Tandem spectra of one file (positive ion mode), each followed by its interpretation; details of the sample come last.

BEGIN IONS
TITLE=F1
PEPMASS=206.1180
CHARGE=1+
206.117 999 C12H16NO2+ (precursor)
188.119 13
188.104 22
162.055 150 C9H8NO2+
160.112 43 C11H14N+
160.076 27 C10H10NO+
146.060 33 C9H8NO+
134.060 15 C8H8NO+
107.061 93
102.091 13 C5H12NO+
END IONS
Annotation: Ion formula C12H16NO2+; adduct and structure open. Estimated probability 0.98. Elutes at 82 s.

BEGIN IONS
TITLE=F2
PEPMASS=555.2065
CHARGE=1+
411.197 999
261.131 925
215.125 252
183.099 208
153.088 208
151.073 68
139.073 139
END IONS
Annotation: No annotation. Elutes at 91 s.

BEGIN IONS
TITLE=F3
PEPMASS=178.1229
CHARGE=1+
178.123 999 C11H16NO+ (precursor)
161.079 60
160.076 41
160.051 22
150.055 45
132.081 26 C9H10N+
121.089 29 C8H11N+•
114.092 134 C6H12NO+
107.073 22 C7H9N+•
91.054 28 C7H7+
END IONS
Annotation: Ion formula C11H16NO+; adduct and structure open. Estimated probability 1.00. Elutes at 94 s.

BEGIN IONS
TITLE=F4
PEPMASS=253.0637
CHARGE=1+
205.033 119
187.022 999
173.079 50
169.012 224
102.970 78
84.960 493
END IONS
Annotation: Not annotated. Elutes at 55 s.

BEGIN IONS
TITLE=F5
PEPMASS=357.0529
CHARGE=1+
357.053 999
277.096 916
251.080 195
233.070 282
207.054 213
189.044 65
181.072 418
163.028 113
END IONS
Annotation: Unknown. Elutes at 104 s.

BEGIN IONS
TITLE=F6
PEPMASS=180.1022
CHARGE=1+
180.102 999 C10H14NO2+ (precursor)
162.092 394 C10H12NO+
162.055 45
152.107 46 C9H14NO+
152.071 25 C8H10NO2+
148.076 18 C9H10NO+
134.097 183 C9H12N+
120.081 20 C8H10N+
116.002 65
97.992 75
END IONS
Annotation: C10H14NO2+; most likely C10H13NO2 as [M+H]+. No structure assigned. Estimated probability 0.93. Elutes at 93 s.
Ranked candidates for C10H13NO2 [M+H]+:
- fusaric acid, CCCCc1ccc(C(=O)O)nc1: 20%
- 3-(5-ethyl-2-pyridinyl)propanoic acid, CCc1ccc(CCC(=O)O)nc1: 4%
- something else: 76%

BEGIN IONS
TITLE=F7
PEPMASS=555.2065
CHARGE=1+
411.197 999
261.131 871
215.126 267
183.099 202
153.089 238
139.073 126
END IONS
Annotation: Not annotated. Elutes at 98 s.

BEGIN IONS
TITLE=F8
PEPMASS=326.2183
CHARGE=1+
326.218 999 C14H32NO7+ (precursor)
308.207 97 C14H30NO6+
264.181 179 C12H26NO5+
220.155 444 C10H22NO4+
176.128 338 C8H18NO3+
132.102 75 C6H14NO2+
114.092 207 C6H12NO+
114.067 39
89.060 55 C4H9O2+
84.081 51 C5H10N+
END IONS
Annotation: C14H32NO7+; most likely C14H31NO7 as [M+H]+. No structure assigned. Estimated probability 0.96. Elutes at 69 s.
Ranked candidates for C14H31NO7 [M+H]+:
- OCCOCCOCCN(CCOCCO)CCOCCO: 12%
- 2-[bis[2-[2-(2-hydroxyethoxy)ethoxy]ethyl]amino]ethanol, OCCOCCOCCN(CCO)CCOCCOCCO: 9%
- something else: 79%

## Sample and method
Source given for the study: environmental samples
Mass spectrometer: Q Exactive
Material: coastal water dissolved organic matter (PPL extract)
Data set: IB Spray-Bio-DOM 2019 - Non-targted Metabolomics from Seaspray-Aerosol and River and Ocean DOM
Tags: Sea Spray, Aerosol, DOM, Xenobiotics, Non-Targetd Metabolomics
